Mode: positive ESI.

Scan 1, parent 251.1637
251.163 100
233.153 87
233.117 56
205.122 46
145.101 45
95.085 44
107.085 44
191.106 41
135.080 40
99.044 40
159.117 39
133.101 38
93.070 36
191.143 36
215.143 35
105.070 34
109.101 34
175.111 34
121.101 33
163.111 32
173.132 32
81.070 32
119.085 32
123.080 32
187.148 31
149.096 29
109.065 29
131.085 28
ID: Likely formula C15H22O3 ([M+H]+, ion C15H23O3+). Confidence 0.91. Elutes at 6.1 min.
Peak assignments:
- 81.070 = C6H9+ (loss of C9H14O3)
- 93.070 = C7H9+ (loss of C8H14O3)
- 95.085 = C7H11+ (loss of C8H12O3)
- 99.044 = C5H7O2+ (loss of C10H16O)
- 105.070 = C8H9+ (loss of C7H14O3)
- 107.085 = C8H11+ (loss of C7H12O3)
- 109.065 = C7H9O+ (loss of C8H14O2)
- 109.101 = C8H13+ (loss of C7H10O3)
- 119.085 = C9H11+ (loss of C6H12O3)
- 123.080 = C8H11O+ (loss of C7H12O2)
- 131.085 = C10H11+ (loss of C5H12O3)
- 135.080 = C9H11O+ (loss of C6H12O2)
- 149.096 = C10H13O+ (loss of C5H10O2)
- 163.111 = C11H15O+ (loss of C4H8O2)
- 173.132 = C13H17+ (loss of C2H6O3)
- 175.111 = C12H15O+ (loss of C3H8O2)
- 187.148 = C14H19+ (loss of CH2O2 + H2O)
- 191.106 = C12H15O2+ (loss of C3H8O)
- 191.143 = C13H19O+ (loss of C2H4O2)
- 205.122 = C13H17O2+ (loss of C2H6O)
- 215.143 = C15H19O+ (loss of 2 H2O)
- 233.153 = C15H21O2+ (loss of H2O)
- 251.163 = C15H23O3+ (precursor)

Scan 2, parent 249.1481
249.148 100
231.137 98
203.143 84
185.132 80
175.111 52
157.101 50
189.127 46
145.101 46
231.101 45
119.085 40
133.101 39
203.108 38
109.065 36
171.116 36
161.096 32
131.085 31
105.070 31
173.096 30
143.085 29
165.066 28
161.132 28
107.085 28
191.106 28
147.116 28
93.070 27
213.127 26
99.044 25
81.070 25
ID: Ion formula C15H21O3+; adduct and structure open. Confidence 1.00. Elutes at 5.9 min.
Peak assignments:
- 81.070 = C6H9+ (loss of C9H12O3)
- 93.070 = C7H9+ (loss of C8H12O3)
- 99.044 = C5H7O2+ (loss of C10H14O)
- 105.070 = C8H9+ (loss of C7H12O3)
- 107.085 = C8H11+ (loss of C7H10O3)
- 109.065 = C7H9O+ (loss of C8H12O2)
- 119.085 = C9H11+ (loss of C6H10O3)
- 131.085 = C10H11+ (loss of C5H10O3)
- 143.085 = C11H11+ (loss of C4H10O3)
- 157.101 = C12H13+ (loss of C3H8O3)
- 161.096 = C11H13O+ (loss of C4H8O2)
- 161.132 = C12H17+ (loss of C3H4O3)
- 171.116 = C13H15+ (loss of C2H6O3)
- 173.096 = C12H13O+ (loss of C3H8O2)
- 175.111 = C12H15O+ (loss of C3H6O2)
- 185.132 = C14H17+ (loss of CH2O2 + H2O)
- 189.127 = C13H17O+ (loss of C2H4O2)
- 191.106 = C12H15O2+ (loss of C3H6O)
- 203.143 = C14H19O+ (loss of CH2O2)
- 213.127 = C15H17O+ (loss of 2 H2O)
- 231.137 = C15H19O2+ (loss of H2O)
- 249.148 = C15H21O3+ (precursor)

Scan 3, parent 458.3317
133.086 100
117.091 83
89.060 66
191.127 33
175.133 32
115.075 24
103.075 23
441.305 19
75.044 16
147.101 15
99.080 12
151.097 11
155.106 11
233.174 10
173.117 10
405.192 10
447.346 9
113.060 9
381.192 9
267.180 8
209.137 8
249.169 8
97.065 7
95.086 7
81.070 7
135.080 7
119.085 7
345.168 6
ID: Likely formula C21H44O9 ([M+NH4]+, ion C21H48NO9+). Confidence 0.98. Elutes at 6.0 min.
Candidates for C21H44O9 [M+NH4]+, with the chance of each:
- 4% CC(CO)OCC(C)OCC(C)OCC(C)OCC(C)OCCOCCOCCO (in silico)
- 3% CC(CO)OCC(C)OCC(C)OCC(C)OCC(C)OCC(C)OCC(O)CO
- 3% OCCCOCCCOCCCOCCCOCCCOCCCOCC(O)CO (in silico)
- 90% other
Peak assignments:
- 75.044 = C3H7O2+
- 81.070 = C6H9+
- 89.060 = C4H9O2+
- 95.086 = C7H11+
- 97.065 = C6H9O+
- 99.080 = C6H11O+
- 103.075 = C5H11O2+
- 113.060 = C6H9O2+
- 115.075 = C6H11O2+
- 117.091 = C6H13O2+
- 119.085 = C9H11+
- 135.080 = C9H11O+
- 147.101 = C7H15O3+
- 151.097 = C6H15O4+
- 155.106 = C9H15O2+
- 173.117 = C9H17O3+
- 175.133 = C9H19O3+
- 191.127 = C9H19O4+
- 209.137 = C9H21O5+
- 233.174 = C12H25O4+
- 249.169 = C12H25O5+
- 267.180 = C12H27O6+ (loss of C9H21NO3)
- 441.305 = C21H45O9+ (loss of NH3)

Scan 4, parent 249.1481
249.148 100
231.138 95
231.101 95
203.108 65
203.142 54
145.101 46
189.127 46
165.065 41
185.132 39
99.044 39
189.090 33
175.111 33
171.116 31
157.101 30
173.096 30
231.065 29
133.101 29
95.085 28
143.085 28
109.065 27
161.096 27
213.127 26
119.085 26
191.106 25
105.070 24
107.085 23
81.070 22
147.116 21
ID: Ion formula C15H21O3+; adduct and structure open. Confidence 1.00. Elutes at 6.0 min.
Peak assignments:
- 81.070 = C6H9+ (loss of C9H12O3)
- 95.085 = C7H11+ (loss of C8H10O3)
- 99.044 = C5H7O2+ (loss of C10H14O)
- 105.070 = C8H9+ (loss of C7H12O3)
- 107.085 = C8H11+ (loss of C7H10O3)
- 109.065 = C7H9O+ (loss of C8H12O2)
- 119.085 = C9H11+ (loss of C6H10O3)
- 143.085 = C11H11+ (loss of C4H10O3)
- 157.101 = C12H13+ (loss of C3H8O3)
- 161.096 = C11H13O+ (loss of C4H8O2)
- 171.116 = C13H15+ (loss of C2H6O3)
- 173.096 = C12H13O+ (loss of C3H8O2)
- 175.111 = C12H15O+ (loss of C3H6O2)
- 185.132 = C14H17+ (loss of CH2O2 + H2O)
- 189.090 = C12H13O2+ (loss of C3H8O)
- 189.127 = C13H17O+ (loss of C2H4O2)
- 191.106 = C12H15O2+ (loss of C3H6O)
- 203.142 = C14H19O+ (loss of CH2O2)
- 213.127 = C15H17O+ (loss of 2 H2O)
- 231.138 = C15H19O2+ (loss of H2O)
- 249.148 = C15H21O3+ (precursor)

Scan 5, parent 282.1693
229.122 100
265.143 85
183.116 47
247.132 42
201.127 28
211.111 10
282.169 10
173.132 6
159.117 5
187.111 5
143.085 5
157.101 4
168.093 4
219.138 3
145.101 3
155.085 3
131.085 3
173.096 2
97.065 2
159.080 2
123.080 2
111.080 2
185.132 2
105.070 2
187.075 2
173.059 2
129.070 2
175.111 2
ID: Likely formula C15H20O4 ([M+NH4]+, ion C15H24NO4+). Likely class: Prenol lipids. Confidence 0.99. Elutes at 6.0 min.
Peak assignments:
- 143.085 = C11H11+ (loss of C4H13NO4)
- 157.101 = C12H13+ (loss of C3H11NO4)
- 173.132 = C13H17+ (loss of C2H7NO4)
- 183.116 = C14H15+ (loss of CH9NO4)
- 187.111 = C13H15O+ (loss of C2H9NO3)
- 201.127 = C14H17O+ (loss of CH7NO3)
- 211.111 = C15H15O+ (loss of H9NO3)
- 229.122 = C15H17O2+ (loss of 2 H2O + NH3)
- 247.132 = C15H19O3+ (loss of H2O + NH3)
- 265.143 = C15H21O4+ (loss of NH3)
- 282.169 = C15H24NO4+ (precursor)

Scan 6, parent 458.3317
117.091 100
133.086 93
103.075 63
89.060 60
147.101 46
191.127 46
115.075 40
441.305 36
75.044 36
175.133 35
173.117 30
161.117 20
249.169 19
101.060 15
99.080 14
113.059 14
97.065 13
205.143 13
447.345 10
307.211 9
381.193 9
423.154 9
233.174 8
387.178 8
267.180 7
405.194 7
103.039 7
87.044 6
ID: Likely formula C21H44O9 ([M+NH4]+, ion C21H48NO9+). Confidence 0.95. Elutes at 5.9 min.
Peak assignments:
- 75.044 = C3H7O2+
- 87.044 = C4H7O2+
- 89.060 = C4H9O2+
- 97.065 = C6H9O+
- 99.080 = C6H11O+
- 101.060 = C5H9O2+
- 103.039 = C4H7O3+
- 103.075 = C5H11O2+
- 113.059 = C6H9O2+
- 115.075 = C6H11O2+
- 117.091 = C6H13O2+
- 147.101 = C7H15O3+
- 161.117 = C8H17O3+
- 173.117 = C9H17O3+
- 175.133 = C9H19O3+
- 191.127 = C9H19O4+
- 205.143 = C10H21O4+
- 233.174 = C12H25O4+
- 249.169 = C12H25O5+
- 267.180 = C12H27O6+ (loss of C9H21NO3)
- 441.305 = C21H45O9+ (loss of NH3)

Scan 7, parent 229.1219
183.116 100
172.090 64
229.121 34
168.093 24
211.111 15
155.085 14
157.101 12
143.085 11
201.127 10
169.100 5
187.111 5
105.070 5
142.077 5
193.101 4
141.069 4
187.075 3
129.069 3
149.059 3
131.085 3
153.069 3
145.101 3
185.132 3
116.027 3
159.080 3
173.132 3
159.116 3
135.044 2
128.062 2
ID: Ion formula C15H17O2+; adduct and structure open. Confidence 1.00. Co-elutes with scan 5, which gives this ion as a fragment: possibly formed in the source. Elutes at 6.0 min.
Peak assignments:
- 105.070 = C8H9+ (loss of C7H8O2)
- 141.069 = C11H9+ (loss of C4H8O2)
- 143.085 = C11H11+ (loss of C4H6O2)
- 155.085 = C12H11+ (loss of C3H6O2)
- 157.101 = C12H13+ (loss of C3H4O2)
- 168.093 = C13H12+•
- 169.100 = C13H13+ (loss of C2H4O2)
- 183.116 = C14H15+ (loss of CH2O2)
- 187.111 = C13H15O+ (loss of C2H2O)
- 193.101 = C15H13+ (loss of 2 H2O)
- 201.127 = C14H17O+ (loss of CO)
- 211.111 = C15H15O+ (loss of H2O)
- 229.121 = C15H17O2+ (precursor)

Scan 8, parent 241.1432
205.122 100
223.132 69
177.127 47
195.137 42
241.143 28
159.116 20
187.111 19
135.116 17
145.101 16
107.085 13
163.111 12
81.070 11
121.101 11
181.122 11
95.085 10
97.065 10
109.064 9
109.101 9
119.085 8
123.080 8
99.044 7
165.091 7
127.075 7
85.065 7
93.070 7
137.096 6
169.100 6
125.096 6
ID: Ion formula C13H21O4+; adduct and structure open. Confidence 1.00. Elutes at 5.9 min.
Peak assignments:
- 81.070 = C6H9+ (loss of C7H12O4)
- 85.065 = C5H9O+ (loss of C8H12O3)
- 93.070 = C7H9+ (loss of C6H12O4)
- 95.085 = C7H11+ (loss of C6H10O4)
- 97.065 = C6H9O+ (loss of C7H12O3)
- 99.044 = C5H7O2+ (loss of C8H14O2)
- 107.085 = C8H11+ (loss of C5H10O4)
- 109.064 = C7H9O+ (loss of C6H12O3)
- 109.101 = C8H13+ (loss of C5H8O4)
- 119.085 = C9H11+ (loss of C4H10O4)
- 123.080 = C8H11O+ (loss of C5H10O3)
- 125.096 = C8H13O+ (loss of C5H8O3)
- 127.075 = C7H11O2+ (loss of C6H10O2)
- 135.116 = C10H15+ (loss of C3H6O4)
- 137.096 = C9H13O+ (loss of C4H8O3)
- 163.111 = C11H15O+ (loss of C2H6O3)
- 165.091 = C10H13O2+ (loss of C3H8O2)
- 169.100 = C13H13+ (loss of H8O4)
- 177.127 = C12H17O+ (loss of CH2O2 + H2O)
- 181.122 = C11H17O2+ (loss of C2H4O2)
- 187.111 = C13H15O+ (loss of 3 H2O)
- 195.137 = C12H19O2+ (loss of CH2O2)
- 205.122 = C13H17O2+ (loss of 2 H2O)
- 223.132 = C13H19O3+ (loss of H2O)
- 241.143 = C13H21O4+ (precursor)

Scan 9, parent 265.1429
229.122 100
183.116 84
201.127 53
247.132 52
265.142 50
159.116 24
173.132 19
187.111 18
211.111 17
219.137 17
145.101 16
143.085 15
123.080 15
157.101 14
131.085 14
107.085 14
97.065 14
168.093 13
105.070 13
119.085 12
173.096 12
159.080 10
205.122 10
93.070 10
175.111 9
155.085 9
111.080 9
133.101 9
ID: Ion formula C15H21O4+; adduct and structure open. Likely class: Prenol lipids. Confidence 1.00. Elutes at 5.9 min.
Peak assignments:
- 93.070 = C7H9+ (loss of C8H12O4)
- 97.065 = C6H9O+ (loss of C9H12O3)
- 105.070 = C8H9+ (loss of C7H12O4)
- 107.085 = C8H11+ (loss of C7H10O4)
- 111.080 = C7H11O+ (loss of C8H10O3)
- 119.085 = C9H11+ (loss of C6H10O4)
- 123.080 = C8H11O+ (loss of C7H10O3)
- 131.085 = C10H11+ (loss of C5H10O4)
- 143.085 = C11H11+ (loss of C4H10O4)
- 155.085 = C12H11+ (loss of C3H10O4)
- 157.101 = C12H13+ (loss of C3H8O4)
- 159.080 = C11H11O+ (loss of C4H10O3)
- 168.093 = C13H12+•
- 173.096 = C12H13O+ (loss of C3H8O3)
- 173.132 = C13H17+ (loss of C2H4O4)
- 175.111 = C12H15O+ (loss of C3H6O3)
- 183.116 = C14H15+ (loss of CH6O4)
- 187.111 = C13H15O+ (loss of C2H6O3)
- 201.127 = C14H17O+ (loss of CH2O2 + H2O)
- 205.122 = C13H17O2+ (loss of C2H4O2)
- 211.111 = C15H15O+ (loss of 3 H2O)
- 219.137 = C14H19O2+ (loss of CH2O2)
- 229.122 = C15H17O2+ (loss of 2 H2O)
- 247.132 = C15H19O3+ (loss of H2O)
- 265.142 = C15H21O4+ (precursor)

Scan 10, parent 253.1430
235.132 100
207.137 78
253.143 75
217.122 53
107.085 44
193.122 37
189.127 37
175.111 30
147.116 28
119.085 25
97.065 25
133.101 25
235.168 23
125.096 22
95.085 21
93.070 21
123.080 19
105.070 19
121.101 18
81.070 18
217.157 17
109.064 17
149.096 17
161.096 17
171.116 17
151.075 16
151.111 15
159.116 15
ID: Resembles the [M+H-H2O]+ spectrum of artemisinin (CC1CCC2C(C)C(=O)OC3OC4(C)CCC1C32OO4, m/z 265.1434); the precursor differs by -C. That gives C14H21O4+. The link is tentative. Elutes at 6.0 min.
Peak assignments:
- 81.070 = C6H9+ (loss of C8H12O4)
- 93.070 = C7H9+ (loss of C7H12O4)
- 95.085 = C7H11+ (loss of C7H10O4)
- 97.065 = C6H9O+ (loss of C8H12O3)
- 105.070 = C8H9+ (loss of C6H12O4)
- 107.085 = C8H11+ (loss of C6H10O4)
- 109.064 = C7H9O+ (loss of C7H12O3)
- 119.085 = C9H11+ (loss of C5H10O4)
- 123.080 = C8H11O+ (loss of C6H10O3)
- 149.096 = C10H13O+ (loss of C4H8O3)
- 151.075 = C9H11O2+ (loss of C5H10O2)
- 151.111 = C10H15O+ (loss of C4H6O3)
- 161.096 = C11H13O+ (loss of C3H8O3)
- 171.116 = C13H15+ (loss of CH6O4)
- 175.111 = C12H15O+ (loss of C2H6O3)
- 189.127 = C13H17O+ (loss of CH2O2 + H2O)
- 193.122 = C12H17O2+ (loss of C2H4O2)
- 207.137 = C13H19O2+ (loss of CH2O2)
- 217.122 = C14H17O2+ (loss of 2 H2O)
- 235.132 = C14H19O3+ (loss of H2O)
- 253.143 = C14H21O4+ (precursor)

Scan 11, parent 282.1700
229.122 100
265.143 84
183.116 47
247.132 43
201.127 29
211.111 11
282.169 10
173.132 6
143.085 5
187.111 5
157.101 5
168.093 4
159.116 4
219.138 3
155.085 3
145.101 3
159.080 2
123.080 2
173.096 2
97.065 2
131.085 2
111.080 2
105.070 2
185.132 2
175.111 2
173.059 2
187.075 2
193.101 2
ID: Ion formula C15H24NO4+; adduct and structure open. Likely class: Prenol lipids. Confidence 1.00. Elutes at 5.9 min.
Peak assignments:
- 143.085 = C11H11+ (loss of C4H13NO4)
- 157.101 = C12H13+ (loss of C3H11NO4)
- 173.132 = C13H17+ (loss of C2H7NO4)
- 183.116 = C14H15+ (loss of CH9NO4)
- 187.111 = C13H15O+ (loss of C2H9NO3)
- 201.127 = C14H17O+ (loss of CH7NO3)
- 211.111 = C15H15O+ (loss of H9NO3)
- 229.122 = C15H17O2+ (loss of 2 H2O + NH3)
- 247.132 = C15H19O3+ (loss of H2O + NH3)
- 265.143 = C15H21O4+ (loss of NH3)
- 282.169 = C15H24NO4+ (precursor)

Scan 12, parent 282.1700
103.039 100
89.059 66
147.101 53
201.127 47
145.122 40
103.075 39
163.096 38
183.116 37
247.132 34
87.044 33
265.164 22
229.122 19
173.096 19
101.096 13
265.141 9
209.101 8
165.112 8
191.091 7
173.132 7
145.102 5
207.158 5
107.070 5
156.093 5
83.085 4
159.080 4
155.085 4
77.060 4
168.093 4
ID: Likely formula C15H20O4 ([M+NH4]+, ion C15H24NO4+). Confidence 0.97. Elutes at 5.8 min.
Peak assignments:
- 83.085 = C6H11+ (loss of C9H13NO4)
- 87.044 = C4H7O2+ (loss of C11H17NO2)
- 101.096 = C6H13O+ (loss of C9H11NO3)
- 103.039 = C4H7O3+ (loss of C11H17NO)
- 103.075 = C5H11O2+ (loss of C10H13NO2)
- 107.070 = C4H11O3+ (loss of C11H13NO)
- 145.122 = C8H17O2+ (loss of C7H7NO2)
- 147.101 = C7H15O3+ (loss of C8H9NO)
- 155.085 = C12H11+ (loss of C3H13NO4)
- 163.096 = C7H15O4+ (loss of C8H9N)
- 165.112 = C7H17O4+ (loss of C8H7N)
- 173.096 = C12H13O+ (loss of C3H11NO3)
- 173.132 = C13H17+ (loss of C2H7NO4)
- 183.116 = C14H15+ (loss of CH9NO4)
- 201.127 = C14H17O+ (loss of CH7NO3)
- 229.122 = C15H17O2+ (loss of 2 H2O + NH3)
- 247.132 = C15H19O3+ (loss of H2O + NH3)
